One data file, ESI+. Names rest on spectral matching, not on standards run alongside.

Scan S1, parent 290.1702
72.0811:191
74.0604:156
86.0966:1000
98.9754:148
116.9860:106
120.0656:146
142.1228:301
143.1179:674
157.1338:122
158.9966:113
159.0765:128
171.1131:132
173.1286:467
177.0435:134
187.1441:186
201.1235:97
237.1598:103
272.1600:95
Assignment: Likely formula C12H23N3O5 ([M+H]+, ion C12H24N3O5+). Estimated probability 0.95. tR 0.5 min.
Candidates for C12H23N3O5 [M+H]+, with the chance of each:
Gly-Ile-Thr, CCC(C)C(NC(=O)CN)C(=O)NC(C(=O)O)C(C)O (0.23)
Gly-Leu-Thr, CC(C)CC(NC(=O)CN)C(=O)NC(C(=O)O)C(C)O (0.05)
not listed (0.72)
Annotated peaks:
272.1600 C12H22N3O4+
201.1235 C9H17N2O3+
187.1441 C9H19N2O2+
173.1286 C8H17N2O2+
171.1131 C8H15N2O2+
159.0765 C6H11N2O3+
157.1338 C8H17N2O+
143.1179 C7H15N2O+
142.1228 C8H16NO+
120.0656 C4H10NO3+
86.0966 C5H12N+
74.0604 C3H8NO+
72.0811 C4H10N+

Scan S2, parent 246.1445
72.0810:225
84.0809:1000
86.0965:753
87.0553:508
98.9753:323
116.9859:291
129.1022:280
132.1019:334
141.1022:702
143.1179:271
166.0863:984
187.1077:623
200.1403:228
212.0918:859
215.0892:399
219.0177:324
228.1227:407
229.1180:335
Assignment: Likely formula C10H19N3O4 ([M+H]+, ion C10H20N3O4+). Class: Carboxylic acids and derivatives. Estimated probability 0.96. tR 0.5 min.
Annotated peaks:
229.1180 C10H17N2O4+
200.1403 C9H18N3O2+
187.1077 C8H15N2O3+
166.0863 C9H12NO2+
143.1179 C7H15N2O+
141.1022 C7H13N2O+
132.1019 C6H14NO2+
129.1022 C6H13N2O+
87.0553 C3H7N2O+
86.0965 C5H12N+
84.0809 C5H10N+
72.0810 C4H10N+

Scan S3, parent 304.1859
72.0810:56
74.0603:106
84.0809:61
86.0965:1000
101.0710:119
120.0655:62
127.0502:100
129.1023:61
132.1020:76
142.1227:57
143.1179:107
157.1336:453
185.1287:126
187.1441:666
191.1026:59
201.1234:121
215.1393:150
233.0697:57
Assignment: Likely formula C13H25N3O5 ([M+H]+, ion C13H26N3O5+). Class: Polypeptides. Estimated probability 0.97. tR 0.5 min.
Candidates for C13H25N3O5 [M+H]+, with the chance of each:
Leu-Ala-Thr, CC(C)CC(N)C(=O)NC(C)C(=O)NC(C(=O)O)C(C)O (0.11)
not listed (0.89)
Annotated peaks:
215.1393 C10H19N2O3+
201.1234 C9H17N2O3+
191.1026 C7H15N2O4+
187.1441 C9H19N2O2+
185.1287 C9H17N2O2+
157.1336 C8H17N2O+
143.1179 C7H15N2O+
142.1227 C8H16NO+
132.1020 C6H14NO2+
129.1023 C6H13N2O+
127.0502 C5H7N2O2+
120.0655 C4H10NO3+
101.0710 C4H9N2O+
86.0965 C5H12N+
84.0809 C5H10N+
74.0603 C3H8NO+
72.0810 C4H10N+

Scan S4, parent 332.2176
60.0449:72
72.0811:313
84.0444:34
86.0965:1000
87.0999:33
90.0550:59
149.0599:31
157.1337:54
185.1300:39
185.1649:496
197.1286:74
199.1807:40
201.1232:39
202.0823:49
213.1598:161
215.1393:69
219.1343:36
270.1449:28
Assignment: Likely formula C15H29N3O5 ([M+H]+, ion C15H30N3O5+). Estimated probability 0.96. tR 0.6 min.
Annotated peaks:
215.1393 C10H19N2O3+
213.1598 C11H21N2O2+
202.0823 C7H12N3O4+
199.1807 C11H23N2O+
197.1286 C10H17N2O2+
185.1649 C10H21N2O+
157.1337 C8H17N2O+
90.0550 C3H8NO2+
86.0965 C5H12N+
72.0811 C4H10N+
60.0449 C2H6NO+

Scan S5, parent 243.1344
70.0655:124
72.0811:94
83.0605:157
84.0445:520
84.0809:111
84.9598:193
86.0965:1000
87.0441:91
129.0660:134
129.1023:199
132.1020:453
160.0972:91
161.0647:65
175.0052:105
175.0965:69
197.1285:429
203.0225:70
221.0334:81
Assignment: The ion is C11H19N2O4+. Class: Carboxylic acids and derivatives. Estimated probability 1.00. tR 0.6 min.
Annotated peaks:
197.1285 C10H17N2O2+
175.0965 C8H15O4+
160.0972 C7H14NO3+
132.1020 C6H14NO2+
129.1023 C6H13N2O+
129.0660 C5H9N2O2+
87.0441 C4H7O2+
86.0965 C5H12N+
84.0809 C5H10N+
84.0445 C4H6NO+
83.0605 C4H7N2+
72.0811 C4H10N+
70.0655 C4H8N+

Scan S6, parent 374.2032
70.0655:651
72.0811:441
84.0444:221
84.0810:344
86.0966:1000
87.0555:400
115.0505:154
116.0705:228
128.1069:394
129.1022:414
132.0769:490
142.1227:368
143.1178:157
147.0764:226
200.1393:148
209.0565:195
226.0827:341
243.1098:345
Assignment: Likely formula C15H27N5O6 ([M+H]+, ion C15H28N5O6+). Class: Polypeptides. Estimated probability 0.96. tR 0.7 min.
Candidates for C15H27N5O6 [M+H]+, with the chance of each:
Asn-Gln-Ile, CCC(C)C(NC(=O)C(CCC(N)=O)NC(=O)C(N)CC(N)=O)C(=O)O (0.09)
Asn-Gln-Leu, CC(C)CC(NC(=O)C(CCC(N)=O)NC(=O)C(N)CC(N)=O)C(=O)O (0.07)
not listed (0.84)
Annotated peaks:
243.1098 C9H15N4O4+
226.0827 C9H12N3O4+
200.1393 C9H18N3O2+
147.0764 C5H11N2O3+
143.1178 C7H15N2O+
142.1227 C8H16NO+
132.0769 C4H10N3O2+
129.1022 C6H13N2O+
128.1069 C7H14NO+
116.0705 C5H10NO2+
115.0505 C4H7N2O2+
87.0555 C3H7N2O+
86.0966 C5H12N+
84.0810 C5H10N+
84.0444 C4H6NO+
72.0811 C4H10N+
70.0655 C4H8N+

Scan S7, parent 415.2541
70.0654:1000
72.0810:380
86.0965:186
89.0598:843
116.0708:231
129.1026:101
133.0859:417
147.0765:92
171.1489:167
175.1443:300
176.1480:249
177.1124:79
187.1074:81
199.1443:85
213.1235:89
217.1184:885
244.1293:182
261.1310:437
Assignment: Likely formula C19H34N4O6 ([M+H]+, ion C19H35N4O6+). Estimated probability 0.95. tR 0.7 min.
Annotated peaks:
244.1293 C10H18N3O4+
217.1184 C9H17N2O4+
213.1235 C10H17N2O3+
199.1443 C10H19N2O2+
187.1074 C8H15N2O3+
177.1124 C8H17O4+
175.1443 C8H19N2O2+
171.1489 C9H19N2O+
147.0765 C5H11N2O3+
129.1026 C6H13N2O+
116.0708 C5H10NO2+
89.0598 C4H9O2+
86.0965 C5H12N+
72.0810 C4H10N+
70.0654 C4H8N+

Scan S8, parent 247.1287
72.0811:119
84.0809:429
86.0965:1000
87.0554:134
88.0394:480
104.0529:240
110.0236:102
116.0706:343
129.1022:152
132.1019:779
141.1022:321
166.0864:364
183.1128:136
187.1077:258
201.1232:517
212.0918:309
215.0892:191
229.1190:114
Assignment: C10H18N2O5, seen as [M+H]+. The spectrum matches aspartylleucine, CC(C)CC(NC(=O)C(N)CC(=O)O)C(=O)O (MSI level 2). Isomers are not excluded. Belongs to Organic acids and derivatives / Carboxylic acids and derivatives. tR 0.7 min.
Annotated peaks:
229.1190 C10H17N2O4+
212.0918 C10H14NO4+
201.1232 C9H17N2O3+
187.1077 C8H15N2O3+
183.1128 C9H15N2O2+
166.0864 C9H12NO2+
141.1022 C7H13N2O+
132.1019 C6H14NO2+
129.1022 C6H13N2O+
116.0706 C5H10NO2+
110.0236 C5H4NO2+
88.0394 C3H6NO2+
87.0554 C3H7N2O+
86.0965 C5H12N+
84.0809 C5H10N+
72.0811 C4H10N+

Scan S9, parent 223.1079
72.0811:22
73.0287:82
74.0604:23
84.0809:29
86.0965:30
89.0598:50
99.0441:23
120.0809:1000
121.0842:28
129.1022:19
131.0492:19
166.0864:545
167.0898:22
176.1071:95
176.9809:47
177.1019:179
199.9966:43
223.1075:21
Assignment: Level 3: C11H14N2O3 | [M+H]+ | Glycyl-L-phenylalanine or isomer | NCC(=O)NC(Cc1ccccc1)C(=O)O. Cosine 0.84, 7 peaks. tR 0.7 min.
Annotated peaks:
223.1075 C11H15N2O3+ precursor
177.1019 C10H13N2O+
166.0864 C9H12NO2+
131.0492 C9H7O+
120.0809 C8H10N+

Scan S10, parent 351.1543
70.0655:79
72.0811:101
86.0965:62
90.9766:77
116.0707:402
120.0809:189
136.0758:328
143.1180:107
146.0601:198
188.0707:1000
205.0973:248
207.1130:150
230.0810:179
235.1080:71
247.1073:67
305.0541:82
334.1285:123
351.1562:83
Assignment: Likely formula C17H22N2O6 ([M+H]+, ion C17H23N2O6+). Estimated probability 0.94. tR 1.0 min.
Annotated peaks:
351.1562 C17H23N2O6+ precursor
334.1285 C17H20NO6+
247.1073 C13H15N2O3+
235.1080 C12H15N2O3+
230.0810 C13H12NO3+
207.1130 C11H15N2O2+
205.0973 C11H13N2O2+
188.0707 C11H10NO2+
146.0601 C9H8NO+
143.1180 C7H15N2O+
136.0758 C8H10NO+
120.0809 C8H10N+
116.0707 C5H10NO2+
86.0965 C5H12N+
72.0811 C4H10N+
70.0655 C4H8N+

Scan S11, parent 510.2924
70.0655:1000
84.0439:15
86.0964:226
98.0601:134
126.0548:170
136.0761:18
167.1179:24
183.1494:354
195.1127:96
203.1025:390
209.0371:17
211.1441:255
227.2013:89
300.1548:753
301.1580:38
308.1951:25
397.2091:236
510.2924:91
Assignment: Likely formula C24H39N5O7 ([M+H]+, ion C24H40N5O7+). Class: Polypeptides. Estimated probability 0.94. tR 1.0 min.
Annotated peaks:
510.2924 C24H40N5O7+ precursor
397.2091 C18H29N4O6+
300.1548 C13H22N3O5+
227.2013 C14H27O2+
211.1441 C11H19N2O2+
203.1025 C8H15N2O4+
195.1127 C10H15N2O2+
183.1494 C10H19N2O+
126.0548 C6H8NO2+
98.0601 C5H8NO+
86.0964 C5H12N+
70.0655 C4H8N+

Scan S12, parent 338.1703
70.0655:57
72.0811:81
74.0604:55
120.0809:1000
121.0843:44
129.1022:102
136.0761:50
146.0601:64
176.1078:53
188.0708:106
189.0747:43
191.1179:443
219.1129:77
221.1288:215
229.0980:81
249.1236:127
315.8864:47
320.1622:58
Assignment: Likely formula C16H23N3O5 ([M+H]+, ion C16H24N3O5+). Estimated probability 0.92. tR 1.0 min.
Candidates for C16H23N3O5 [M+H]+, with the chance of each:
Gly-Val-Tyr, CC(C)C(NC(=O)CN)C(=O)NC(Cc1ccc(O)cc1)C(=O)O (0.07)
Val-Gly-Tyr, CC(C)C(N)C(=O)NCC(=O)NC(Cc1ccc(O)cc1)C(=O)O (0.06)
not listed (0.87)
Annotated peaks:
249.1236 C13H17N2O3+
229.0980 C13H13N2O2+
221.1288 C12H17N2O2+
219.1129 C12H15N2O2+
191.1179 C11H15N2O+
188.0708 C11H10NO2+
176.1078 C11H14NO+
146.0601 C9H8NO+
136.0761 C8H10NO+
129.1022 C6H13N2O+
120.0809 C8H10N+
74.0604 C3H8NO+
72.0811 C4H10N+
70.0655 C4H8N+

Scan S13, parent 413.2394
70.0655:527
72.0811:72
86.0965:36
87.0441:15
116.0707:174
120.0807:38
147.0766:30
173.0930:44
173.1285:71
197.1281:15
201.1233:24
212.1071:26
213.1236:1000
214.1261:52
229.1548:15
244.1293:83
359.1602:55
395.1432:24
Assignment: Likely formula C19H32N4O6 ([M+H]+, ion C19H33N4O6+). Estimated probability 0.99. tR 1.0 min.
Annotated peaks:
244.1293 C10H18N3O4+
213.1236 C10H17N2O3+
173.1285 C8H17N2O2+
173.0930 C7H13N2O3+
116.0707 C5H10NO2+
72.0811 C4H10N+
70.0655 C4H8N+

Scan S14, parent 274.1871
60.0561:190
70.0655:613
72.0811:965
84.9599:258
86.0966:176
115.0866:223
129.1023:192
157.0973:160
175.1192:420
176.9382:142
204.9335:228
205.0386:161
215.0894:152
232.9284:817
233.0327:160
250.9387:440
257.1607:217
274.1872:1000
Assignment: Likely formula C11H23N5O3 ([M+H]+, ion C11H24N5O3+). Class: Carboxylic acids and derivatives. Estimated probability 0.93. tR 1.0 min.
Annotated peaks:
274.1872 C11H24N5O3+ precursor
257.1607 C11H21N4O3+
175.1192 C6H15N4O2+
157.0973 C7H13N2O2+
129.1023 C6H13N2O+
115.0866 C5H11N2O+
86.0966 C5H12N+
72.0811 C4H10N+
70.0655 C4H8N+

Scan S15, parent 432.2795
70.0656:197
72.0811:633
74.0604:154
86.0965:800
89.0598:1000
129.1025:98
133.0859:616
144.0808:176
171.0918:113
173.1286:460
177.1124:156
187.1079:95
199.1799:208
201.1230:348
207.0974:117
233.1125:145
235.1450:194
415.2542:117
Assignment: The ion is C18H42NO10+. Class: Organooxygen compounds. Estimated probability 1.00. tR 1.1 min.
Annotated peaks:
415.2542 C18H39O10+
177.1124 C8H17O4+
89.0598 C4H9O2+

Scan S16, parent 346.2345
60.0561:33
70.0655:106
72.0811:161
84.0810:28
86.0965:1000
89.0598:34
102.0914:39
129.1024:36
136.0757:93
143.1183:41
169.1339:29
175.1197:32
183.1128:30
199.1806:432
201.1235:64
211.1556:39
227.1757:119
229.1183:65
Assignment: Likely formula C16H31N3O5 ([M+H]+, ion C16H32N3O5+). Estimated probability 0.96. tR 1.1 min.
Annotated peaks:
229.1183 C10H17N2O4+
227.1757 C12H23N2O2+
201.1235 C9H17N2O3+
199.1806 C11H23N2O+
143.1183 C7H15N2O+
136.0757 C8H10NO+
86.0965 C5H12N+
72.0811 C4H10N+
70.0655 C4H8N+

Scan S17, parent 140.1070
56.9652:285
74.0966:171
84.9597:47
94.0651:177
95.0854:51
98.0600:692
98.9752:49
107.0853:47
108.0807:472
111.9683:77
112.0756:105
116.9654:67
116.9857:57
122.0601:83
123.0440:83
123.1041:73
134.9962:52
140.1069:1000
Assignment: Likely formula C8H13NO ([M+H]+, ion C8H14NO+). Estimated probability 0.95. tR 1.1 min.
Annotated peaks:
140.1069 C8H14NO+ precursor
112.0756 C6H10NO+
108.0807 C7H10N+
98.0600 C5H8NO+
95.0854 C7H11+
94.0651 C6H8N+
74.0966 C4H12N+

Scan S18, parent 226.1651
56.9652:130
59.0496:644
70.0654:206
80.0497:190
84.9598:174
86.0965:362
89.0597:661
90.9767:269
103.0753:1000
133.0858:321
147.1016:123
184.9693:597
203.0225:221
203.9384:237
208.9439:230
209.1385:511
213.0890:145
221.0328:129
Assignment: The ion is C9H24NO5+. Class: Organooxygen compounds. Estimated probability 1.00. tR 1.1 min.
Annotated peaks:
209.1385 C9H21O5+
147.1016 C7H15O3+
103.0753 C5H11O2+
89.0597 C4H9O2+
59.0496 C3H7O+

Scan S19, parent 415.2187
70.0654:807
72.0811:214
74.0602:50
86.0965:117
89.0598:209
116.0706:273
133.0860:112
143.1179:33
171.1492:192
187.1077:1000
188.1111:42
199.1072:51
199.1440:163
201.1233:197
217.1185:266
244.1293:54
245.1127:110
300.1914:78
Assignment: Likely formula C18H30N4O7 ([M+H]+, ion C18H31N4O7+). Estimated probability 0.93. tR 1.2 min.
Annotated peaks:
300.1914 C14H26N3O4+
245.1127 C10H17N2O5+
244.1293 C10H18N3O4+
217.1185 C9H17N2O4+
201.1233 C9H17N2O3+
199.1440 C10H19N2O2+
199.1072 C9H15N2O3+
187.1077 C8H15N2O3+
171.1492 C9H19N2O+
116.0706 C5H10NO2+
89.0598 C4H9O2+
86.0965 C5H12N+
74.0602 C3H8NO+
72.0811 C4H10N+
70.0654 C4H8N+

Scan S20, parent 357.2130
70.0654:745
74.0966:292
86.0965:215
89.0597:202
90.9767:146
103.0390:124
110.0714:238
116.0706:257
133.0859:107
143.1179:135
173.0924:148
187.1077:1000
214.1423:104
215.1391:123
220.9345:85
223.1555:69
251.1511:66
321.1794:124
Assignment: Likely formula C16H28N4O5 ([M+H]+, ion C16H29N4O5+). Class: Polypeptides. Estimated probability 0.97. tR 1.3 min.
Annotated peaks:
251.1511 C12H19N4O2+
223.1555 C11H19N4O+
215.1391 C10H19N2O3+
187.1077 C8H15N2O3+
173.0924 C7H13N2O3+
143.1179 C7H15N2O+
116.0706 C5H10NO2+
110.0714 C5H8N3+
103.0390 C4H7O3+
89.0597 C4H9O2+
86.0965 C5H12N+
74.0966 C4H12N+
70.0654 C4H8N+

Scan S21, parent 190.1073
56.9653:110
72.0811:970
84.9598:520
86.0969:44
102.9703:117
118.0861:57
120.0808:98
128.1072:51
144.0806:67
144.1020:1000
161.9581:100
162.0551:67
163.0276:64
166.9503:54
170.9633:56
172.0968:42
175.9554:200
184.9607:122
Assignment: The ion is C8H16NO4+. Estimated probability 1.00. tR 1.4 min.
Annotated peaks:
172.0968 C8H14NO3+
144.1020 C7H14NO2+
128.1072 C7H14NO+
118.0861 C5H12NO2+
86.0969 C5H12N+
72.0811 C4H10N+

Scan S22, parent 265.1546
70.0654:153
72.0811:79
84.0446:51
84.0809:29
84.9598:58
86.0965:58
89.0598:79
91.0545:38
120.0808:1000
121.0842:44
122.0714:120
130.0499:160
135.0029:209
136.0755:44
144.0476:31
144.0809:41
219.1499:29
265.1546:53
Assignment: Formula C14H20N2O3, ion [M+H]+. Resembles Phenylalanylvaline (CC(C)C(NC(=O)C(N)Cc1ccccc1)C(=O)O) but not peak for peak; possibly an isomer. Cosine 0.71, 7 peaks. tR 1.5 min.
Annotated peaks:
265.1546 C14H21N2O3+ precursor
219.1499 C13H19N2O+
120.0808 C8H10N+
86.0965 C5H12N+
84.0809 C5H10N+
84.0446 C4H6NO+
72.0811 C4H10N+
70.0654 C4H8N+

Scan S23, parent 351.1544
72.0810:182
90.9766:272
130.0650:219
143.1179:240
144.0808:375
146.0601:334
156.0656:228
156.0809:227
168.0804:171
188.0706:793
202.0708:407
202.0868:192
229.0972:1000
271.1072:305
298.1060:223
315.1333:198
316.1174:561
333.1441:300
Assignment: Likely formula C17H22N2O6 ([M+H]+, ion C17H23N2O6+). Estimated probability 0.99. tR 1.5 min.
Annotated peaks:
333.1441 C17H21N2O5+
316.1174 C17H18NO5+
315.1333 C17H19N2O4+
271.1072 C15H15N2O3+
229.0972 C13H13N2O2+
202.0868 C12H12NO2+
202.0708 C8H12NO5+
188.0706 C11H10NO2+
168.0804 C12H10N+
156.0809 C11H10N+
156.0656 C7H10NO3+
146.0601 C9H8NO+
144.0808 C10H10N+
143.1179 C7H15N2O+
130.0650 C9H8N+
72.0810 C4H10N+

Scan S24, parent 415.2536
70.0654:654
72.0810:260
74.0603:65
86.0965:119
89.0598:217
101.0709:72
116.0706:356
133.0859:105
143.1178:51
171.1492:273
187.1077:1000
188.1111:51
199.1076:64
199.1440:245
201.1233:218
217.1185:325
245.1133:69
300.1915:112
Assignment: Likely formula C19H34N4O6 ([M+H]+, ion C19H35N4O6+). Estimated probability 0.99. tR 1.5 min.
Annotated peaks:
300.1915 C14H26N3O4+
245.1133 C10H17N2O5+
217.1185 C9H17N2O4+
201.1233 C9H17N2O3+
199.1440 C10H19N2O2+
199.1076 C9H15N2O3+
187.1077 C8H15N2O3+
171.1492 C9H19N2O+
143.1178 C7H15N2O+
116.0706 C5H10NO2+
101.0709 C4H9N2O+
89.0598 C4H9O2+
86.0965 C5H12N+
74.0603 C3H8NO+
72.0810 C4H10N+
70.0654 C4H8N+

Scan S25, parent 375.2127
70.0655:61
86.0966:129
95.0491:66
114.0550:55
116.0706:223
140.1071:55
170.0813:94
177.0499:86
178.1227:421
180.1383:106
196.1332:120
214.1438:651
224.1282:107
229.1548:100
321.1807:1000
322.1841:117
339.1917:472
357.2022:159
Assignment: Likely formula C17H30N2O7 ([M+H]+, ion C17H31N2O7+). Class: Carboxylic acids and derivatives. Estimated probability 0.96. tR 1.7 min.
Annotated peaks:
357.2022 C17H29N2O6+
339.1917 C17H27N2O5+
321.1807 C17H25N2O4+
229.1548 C11H21N2O3+
224.1282 C12H18NO3+
214.1438 C11H20NO3+
196.1332 C11H18NO2+
180.1383 C11H18NO+
178.1227 C11H16NO+
177.0499 C5H9N2O5+
170.0813 C8H12NO3+
140.1071 C8H14NO+
116.0706 C5H10NO2+
114.0550 C5H8NO2+
95.0491 C6H7O+
86.0966 C5H12N+
70.0655 C4H8N+

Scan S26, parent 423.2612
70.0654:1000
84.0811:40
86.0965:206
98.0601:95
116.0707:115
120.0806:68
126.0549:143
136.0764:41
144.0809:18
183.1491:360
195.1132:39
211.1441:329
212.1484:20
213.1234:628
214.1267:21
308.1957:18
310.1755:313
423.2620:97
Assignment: Likely formula C21H34N4O5 ([M+H]+, ion C21H35N4O5+). Estimated probability 0.99. tR 1.7 min.
Candidates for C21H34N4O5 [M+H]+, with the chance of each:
CC(C)CC(N)C(=O)N1CCCC1C(=O)N1CCCC1C(=O)N1CCCC1C(=O)O (in silico) (0.12)
CCC(C)C(N)C(=O)N1CCCC1C(=O)N1CCCC1C(=O)N1CCCC1C(=O)O (in silico) (0.09)
not listed (0.79)
Annotated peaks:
423.2620 C21H35N4O5+ precursor
310.1755 C15H24N3O4+
213.1234 C10H17N2O3+
211.1441 C11H19N2O2+
183.1491 C10H19N2O+
136.0764 C8H10NO+
126.0549 C6H8NO2+
120.0806 C8H10N+
116.0707 C5H10NO2+
98.0601 C5H8NO+
86.0965 C5H12N+
70.0654 C4H8N+

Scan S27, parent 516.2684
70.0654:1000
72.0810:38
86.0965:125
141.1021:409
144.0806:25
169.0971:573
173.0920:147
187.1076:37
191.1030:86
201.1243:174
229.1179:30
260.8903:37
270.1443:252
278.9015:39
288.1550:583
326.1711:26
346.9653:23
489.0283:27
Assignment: Likely formula C22H37N5O9 ([M+H]+, ion C22H38N5O9+). Class: Polypeptides. Estimated probability 1.00. tR 1.8 min.
Candidates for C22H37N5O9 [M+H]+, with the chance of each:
CC(C)CC(NC(=O)C(N)CC(=O)O)C(=O)N1CCCC1C(=O)NC(C)C(=O)NC(C(=O)O)C(C)O (in silico) (0.06)
CCC(C)C(NC(=O)C(N)CC(=O)O)C(=O)N1CCCC1C(=O)NC(C)C(=O)NC(C(=O)O)C(C)O (in silico) (0.05)
not listed (0.89)
Annotated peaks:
288.1550 C12H22N3O5+
270.1443 C12H20N3O4+
201.1243 C9H17N2O3+
191.1030 C7H15N2O4+
173.0920 C7H13N2O3+
169.0971 C8H13N2O2+
141.1021 C7H13N2O+
86.0965 C5H12N+
70.0654 C4H8N+

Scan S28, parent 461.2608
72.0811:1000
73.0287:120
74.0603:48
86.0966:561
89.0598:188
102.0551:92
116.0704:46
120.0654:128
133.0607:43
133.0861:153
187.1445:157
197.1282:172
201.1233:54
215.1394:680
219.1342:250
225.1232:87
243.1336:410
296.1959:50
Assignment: Likely formula C20H36N4O8 ([M+H]+, ion C20H37N4O8+). Estimated probability 0.96. tR 1.8 min.
Annotated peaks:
296.1959 C15H26N3O3+
243.1336 C11H19N2O4+
225.1232 C11H17N2O3+
219.1342 C9H19N2O4+
215.1394 C10H19N2O3+
201.1233 C9H17N2O3+
197.1282 C10H17N2O2+
187.1445 C9H19N2O2+
133.0607 C4H9N2O3+
120.0654 C4H10NO3+
116.0704 C5H10NO2+
102.0551 C4H8NO2+
89.0598 C4H9O2+
86.0966 C5H12N+
74.0603 C3H8NO+
73.0287 C3H5O2+
72.0811 C4H10N+

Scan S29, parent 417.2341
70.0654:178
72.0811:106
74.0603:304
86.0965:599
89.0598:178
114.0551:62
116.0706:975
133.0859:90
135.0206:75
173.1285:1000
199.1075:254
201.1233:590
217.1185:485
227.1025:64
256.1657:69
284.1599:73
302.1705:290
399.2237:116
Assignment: Likely formula C18H32N4O7 ([M+H]+, ion C18H33N4O7+). Estimated probability 0.99. tR 2.0 min.
Annotated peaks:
399.2237 C18H31N4O6+
302.1705 C13H24N3O5+
284.1599 C13H22N3O4+
256.1657 C12H22N3O3+
227.1025 C10H15N2O4+
217.1185 C9H17N2O4+
201.1233 C9H17N2O3+
199.1075 C9H15N2O3+
173.1285 C8H17N2O2+
116.0706 C5H10NO2+
114.0551 C5H8NO2+
89.0598 C4H9O2+
86.0965 C5H12N+
74.0603 C3H8NO+
72.0811 C4H10N+
70.0654 C4H8N+

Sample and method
Species: Homo sapiens
Mass spectrometer: Q Exactive
Study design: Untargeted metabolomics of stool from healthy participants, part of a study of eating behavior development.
Clinical group: healthy
Material: stool
Extract: ethanol-water (9:1)
Method: C18 RP-UHPLC, Q Exactive, positive mode
Dataset: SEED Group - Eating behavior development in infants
Tags: Metabolomics
MassIVE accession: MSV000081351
